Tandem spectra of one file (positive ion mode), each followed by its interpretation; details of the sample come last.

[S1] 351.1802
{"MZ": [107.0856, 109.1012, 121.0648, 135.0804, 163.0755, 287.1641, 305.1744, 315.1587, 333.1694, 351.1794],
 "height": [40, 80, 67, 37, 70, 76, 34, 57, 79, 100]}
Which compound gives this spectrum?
Likely formula C19H26O6 ([M+H]+, ion C19H27O6+). (p = 0.86). tR 400 s.
Peak assignments: 351.1794 C19H27O6+ precursor | 333.1694 C19H25O5+ | 315.1587 C19H23O4+ | 305.1744 C18H25O4+ | 287.1641 C18H23O3+ | 163.0755 C10H11O2+ | 135.0804 C9H11O+ | 121.0648 C8H9O+ | 109.1012 C8H13+ | 107.0856 C8H11+

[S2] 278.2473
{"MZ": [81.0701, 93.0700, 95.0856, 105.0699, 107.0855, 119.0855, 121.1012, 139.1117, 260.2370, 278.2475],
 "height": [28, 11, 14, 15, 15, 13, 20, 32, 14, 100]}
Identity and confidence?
The ion is C18H32NO+. (p = 0.95). tR 415 s.
Peak assignments: 278.2475 C18H32NO+ precursor | 260.2370 C18H30N+ | 139.1117 C9H15O+ | 121.1012 C9H13+ | 119.0855 C9H11+ | 107.0855 C8H11+ | 105.0699 C8H9+ | 95.0856 C7H11+ | 93.0700 C7H9+ | 81.0701 C6H9+

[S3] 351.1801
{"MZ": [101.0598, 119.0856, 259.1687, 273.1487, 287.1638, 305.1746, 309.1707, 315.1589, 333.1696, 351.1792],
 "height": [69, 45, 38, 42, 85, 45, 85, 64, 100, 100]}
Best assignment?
The ion is C19H27O6+. (p = 1.00). tR 421 s.
Peak assignments: 351.1792 C19H27O6+ precursor | 333.1696 C19H25O5+ | 315.1589 C19H23O4+ | 309.1707 C17H25O5+ | 305.1746 C18H25O4+ | 287.1638 C18H23O3+ | 273.1487 C17H21O3+ | 259.1687 C17H23O2+ | 119.0856 C9H11+ | 101.0598 C5H9O2+
Ranked candidates for C19H26O6 [M+H]+: eurycomalide A, CC1CC(O)C(O)C2(C)C1=CC(=O)C1(C)C3C(=O)OC(C3C)C(O)C21 (10%) | other (90%)

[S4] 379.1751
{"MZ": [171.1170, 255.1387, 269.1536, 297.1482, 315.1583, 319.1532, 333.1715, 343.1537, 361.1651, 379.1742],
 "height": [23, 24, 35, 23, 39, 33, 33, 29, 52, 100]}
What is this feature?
Likely formula C20H26O7 ([M+H]+, ion C20H27O7+). (p = 0.93). tR 408 s.
Peak assignments: 379.1742 C20H27O7+ precursor | 361.1651 C20H25O6+ | 343.1537 C20H23O5+ | 319.1532 C18H23O5+ | 315.1583 C19H23O4+ | 297.1482 C19H21O3+ | 269.1536 C18H21O2+ | 255.1387 C17H19O2+ | 171.1170 C13H15+

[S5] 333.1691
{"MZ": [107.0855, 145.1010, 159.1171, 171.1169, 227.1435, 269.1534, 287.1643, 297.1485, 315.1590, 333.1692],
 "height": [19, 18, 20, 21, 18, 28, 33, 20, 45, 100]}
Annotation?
The ion is C19H25O5+. (p = 1.00). tR 398 s.
Peak assignments: 333.1692 C19H25O5+ precursor | 315.1590 C19H23O4+ | 297.1485 C19H21O3+ | 287.1643 C18H23O3+ | 269.1534 C18H21O2+ | 227.1435 C16H19O+ | 171.1169 C13H15+ | 159.1171 C12H15+ | 107.0855 C8H11+

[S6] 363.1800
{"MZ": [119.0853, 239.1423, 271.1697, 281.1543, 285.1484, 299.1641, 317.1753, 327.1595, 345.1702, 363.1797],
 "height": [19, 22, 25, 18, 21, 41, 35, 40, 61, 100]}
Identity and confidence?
Likely formula C20H26O6 ([M+H]+, ion C20H27O6+). (p = 0.89). tR 407 s.
Peak assignments: 363.1797 C20H27O6+ precursor | 345.1702 C20H25O5+ | 327.1595 C20H23O4+ | 317.1753 C19H25O4+ | 299.1641 C19H23O3+ | 285.1484 C18H21O3+ | 281.1543 C19H21O2+ | 271.1697 C18H23O2+ | 239.1423 C17H19O+ | 119.0853 C9H11+

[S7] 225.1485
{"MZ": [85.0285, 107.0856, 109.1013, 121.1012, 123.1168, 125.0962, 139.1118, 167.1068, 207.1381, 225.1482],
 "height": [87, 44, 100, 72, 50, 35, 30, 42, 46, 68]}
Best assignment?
Likely formula C13H20O3 ([M+H]+, ion C13H21O3+). (p = 0.91). tR 400 s.
Peak assignments: 225.1482 C13H21O3+ precursor | 207.1381 C13H19O2+ | 167.1068 C10H15O2+ | 139.1118 C9H15O+ | 125.0962 C8H13O+ | 123.1168 C9H15+ | 121.1012 C9H13+ | 109.1013 C8H13+ | 107.0856 C8H11+ | 85.0285 C4H5O2+

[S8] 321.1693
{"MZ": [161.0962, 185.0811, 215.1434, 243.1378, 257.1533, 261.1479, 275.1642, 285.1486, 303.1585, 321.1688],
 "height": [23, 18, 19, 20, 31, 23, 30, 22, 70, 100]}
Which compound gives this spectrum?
Likely formula C18H24O5 ([M+H]+, ion C18H25O5+). (p = 0.87). tR 398 s.
Peak assignments: 321.1688 C18H25O5+ precursor | 303.1585 C18H23O4+ | 285.1486 C18H21O3+ | 275.1642 C17H23O3+ | 261.1479 C16H21O3+ | 257.1533 C17H21O2+ | 243.1378 C16H19O2+ | 215.1434 C15H19O+ | 185.0811 C9H13O4+ | 161.0962 C11H13O+

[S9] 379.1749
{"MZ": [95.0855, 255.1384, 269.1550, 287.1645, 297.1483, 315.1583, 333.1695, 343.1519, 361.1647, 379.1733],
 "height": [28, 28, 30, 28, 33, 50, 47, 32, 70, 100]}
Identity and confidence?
Likely formula C20H26O7 ([M+H]+, ion C20H27O7+). (p = 0.93). tR 414 s.
Peak assignments: 379.1733 C20H27O7+ precursor | 361.1647 C20H25O6+ | 333.1695 C19H25O5+ | 315.1583 C19H23O4+ | 297.1483 C19H21O3+ | 287.1645 C18H23O3+ | 255.1384 C17H19O2+ | 95.0855 C7H11+

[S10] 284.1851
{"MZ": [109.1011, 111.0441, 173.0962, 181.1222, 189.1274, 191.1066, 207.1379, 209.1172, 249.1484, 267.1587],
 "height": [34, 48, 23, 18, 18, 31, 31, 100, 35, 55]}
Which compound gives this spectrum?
Likely formula C15H22O4 ([M+NH4]+, ion C15H26NO4+). (p = 1.00). tR 405 s.
Peak assignments: 267.1587 C15H23O4+ | 249.1484 C15H21O3+ | 209.1172 C12H17O3+ | 207.1379 C13H19O2+ | 191.1066 C12H15O2+ | 189.1274 C13H17O+ | 181.1222 C11H17O2+ | 173.0962 C12H13O+ | 111.0441 C6H7O2+ | 109.1011 C8H13+

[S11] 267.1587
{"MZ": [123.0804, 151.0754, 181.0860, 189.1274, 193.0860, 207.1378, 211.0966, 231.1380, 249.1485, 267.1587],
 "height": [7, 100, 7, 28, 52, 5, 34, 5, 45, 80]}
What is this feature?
The ion is C15H23O4+. (p = 1.00). tR 412 s.
Peak assignments: 267.1587 C15H23O4+ precursor | 249.1485 C15H21O3+ | 231.1380 C15H19O2+ | 211.0966 C11H15O4+ | 207.1378 C13H19O2+ | 193.0860 C11H13O3+ | 189.1274 C13H17O+ | 181.0860 C10H13O3+ | 151.0754 C9H11O2+ | 123.0804 C8H11O+

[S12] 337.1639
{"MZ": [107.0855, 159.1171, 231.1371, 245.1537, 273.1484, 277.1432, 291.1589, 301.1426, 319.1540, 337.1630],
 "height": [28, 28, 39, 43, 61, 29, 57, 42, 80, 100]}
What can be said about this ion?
Likely formula C18H24O6 ([M+H]+, ion C18H25O6+). (p = 0.97). tR 397 s.
Peak assignments: 337.1630 C18H25O6+ precursor | 319.1540 C18H23O5+ | 301.1426 C18H21O4+ | 291.1589 C17H23O4+ | 277.1432 C16H21O4+ | 273.1484 C17H21O3+ | 245.1537 C16H21O2+ | 159.1171 C12H15+ | 107.0855 C8H11+

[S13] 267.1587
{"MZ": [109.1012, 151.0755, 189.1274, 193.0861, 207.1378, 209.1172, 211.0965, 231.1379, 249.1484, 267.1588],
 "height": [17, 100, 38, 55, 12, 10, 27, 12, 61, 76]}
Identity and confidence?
The ion is C15H23O4+. (p = 1.00). tR 407 s.
Peak assignments: 267.1588 C15H23O4+ precursor | 249.1484 C15H21O3+ | 231.1379 C15H19O2+ | 211.0965 C11H15O4+ | 209.1172 C12H17O3+ | 207.1378 C13H19O2+ | 193.0861 C11H13O3+ | 189.1274 C13H17O+ | 151.0755 C9H11O2+ | 109.1012 C8H13+

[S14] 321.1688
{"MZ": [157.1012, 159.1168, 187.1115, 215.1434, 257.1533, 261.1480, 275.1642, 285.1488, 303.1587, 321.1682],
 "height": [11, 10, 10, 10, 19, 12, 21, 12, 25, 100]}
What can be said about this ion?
Likely formula C18H24O5 ([M+H]+, ion C18H25O5+). (p = 0.89). tR 404 s.
Peak assignments: 321.1682 C18H25O5+ precursor | 303.1587 C18H23O4+ | 285.1488 C18H21O3+ | 275.1642 C17H23O3+ | 261.1480 C16H21O3+ | 257.1533 C17H21O2+ | 215.1434 C15H19O+ | 187.1115 C13H15O+ | 159.1168 C12H15+ | 157.1012 C12H13+

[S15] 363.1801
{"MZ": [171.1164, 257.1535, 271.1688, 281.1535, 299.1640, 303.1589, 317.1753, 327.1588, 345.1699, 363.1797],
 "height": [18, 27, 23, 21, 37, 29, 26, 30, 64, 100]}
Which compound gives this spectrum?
Likely formula C20H26O6 ([M+H]+, ion C20H27O6+). (p = 0.89). tR 401 s.
Peak assignments: 363.1797 C20H27O6+ precursor | 345.1699 C20H25O5+ | 327.1588 C20H23O4+ | 317.1753 C19H25O4+ | 303.1589 C18H23O4+ | 299.1640 C19H23O3+ | 281.1535 C19H21O2+ | 271.1688 C18H23O2+ | 257.1535 C17H21O2+ | 171.1164 C13H15+

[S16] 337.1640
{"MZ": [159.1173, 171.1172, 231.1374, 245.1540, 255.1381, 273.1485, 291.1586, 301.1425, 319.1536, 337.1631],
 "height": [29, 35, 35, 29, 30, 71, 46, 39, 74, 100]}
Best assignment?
Likely formula C18H24O6 ([M+H]+, ion C18H25O6+). (p = 0.91). tR 412 s.
Peak assignments: 337.1631 C18H25O6+ precursor | 319.1536 C18H23O5+ | 291.1586 C17H23O4+ | 273.1485 C17H21O3+ | 255.1381 C17H19O2+ | 245.1540 C16H21O2+ | 231.1374 C15H19O2+ | 171.1172 C13H15+ | 159.1173 C12H15+

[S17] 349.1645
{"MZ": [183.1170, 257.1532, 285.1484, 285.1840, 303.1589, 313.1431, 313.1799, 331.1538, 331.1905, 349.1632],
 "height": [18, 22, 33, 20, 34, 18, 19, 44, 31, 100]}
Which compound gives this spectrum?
Likely formula C19H24O6 ([M+H]+, ion C19H25O6+). (p = 0.86). tR 409 s.
Peak assignments: 349.1632 C19H25O6+ precursor | 331.1538 C19H23O5+ | 313.1431 C19H21O4+ | 303.1589 C18H23O4+ | 285.1484 C18H21O3+ | 257.1532 C17H21O2+ | 183.1170 C14H15+

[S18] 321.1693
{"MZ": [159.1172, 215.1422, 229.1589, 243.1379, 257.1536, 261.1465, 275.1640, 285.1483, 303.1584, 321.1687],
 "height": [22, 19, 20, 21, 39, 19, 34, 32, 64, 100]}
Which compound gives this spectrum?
Likely formula C18H24O5 ([M+H]+, ion C18H25O5+). (p = 0.89). tR 409 s.
Peak assignments: 321.1687 C18H25O5+ precursor | 303.1584 C18H23O4+ | 285.1483 C18H21O3+ | 275.1640 C17H23O3+ | 257.1536 C17H21O2+ | 243.1379 C16H19O2+ | 229.1589 C16H21O+ | 215.1422 C15H19O+ | 159.1172 C12H15+

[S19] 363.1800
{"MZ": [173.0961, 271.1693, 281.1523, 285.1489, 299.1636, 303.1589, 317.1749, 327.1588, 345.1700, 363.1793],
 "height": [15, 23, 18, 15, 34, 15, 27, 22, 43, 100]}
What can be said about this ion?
Likely formula C20H26O6 ([M+H]+, ion C20H27O6+). (p = 0.91). tR 420 s.
Peak assignments: 363.1793 C20H27O6+ precursor | 345.1700 C20H25O5+ | 327.1588 C20H23O4+ | 317.1749 C19H25O4+ | 303.1589 C18H23O4+ | 299.1636 C19H23O3+ | 285.1489 C18H21O3+ | 271.1693 C18H23O2+ | 173.0961 C12H13O+

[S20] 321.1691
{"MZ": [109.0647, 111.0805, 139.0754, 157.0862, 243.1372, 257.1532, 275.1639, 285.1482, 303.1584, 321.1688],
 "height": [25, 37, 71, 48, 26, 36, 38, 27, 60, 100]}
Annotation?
The ion is C18H25O5+. (p = 1.00). tR 415 s.
Peak assignments: 321.1688 C18H25O5+ precursor | 303.1584 C18H23O4+ | 285.1482 C18H21O3+ | 275.1639 C17H23O3+ | 257.1532 C17H21O2+ | 243.1372 C16H19O2+ | 157.0862 C8H13O3+ | 139.0754 C8H11O2+ | 111.0805 C7H11O+ | 109.0647 C7H9O+

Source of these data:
Source given for the study: environmental samples
MS platform: Q Exactive
Preparation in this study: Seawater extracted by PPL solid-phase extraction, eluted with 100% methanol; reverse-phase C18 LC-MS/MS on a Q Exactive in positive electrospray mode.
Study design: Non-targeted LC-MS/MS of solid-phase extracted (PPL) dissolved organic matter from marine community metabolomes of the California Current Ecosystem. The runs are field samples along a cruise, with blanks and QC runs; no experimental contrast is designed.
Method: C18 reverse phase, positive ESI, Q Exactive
Latitude and longitude as deposited: 34.85 N, 121.59 W
Extract: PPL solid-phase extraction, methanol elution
Material: seawater dissolved organic matter
Study: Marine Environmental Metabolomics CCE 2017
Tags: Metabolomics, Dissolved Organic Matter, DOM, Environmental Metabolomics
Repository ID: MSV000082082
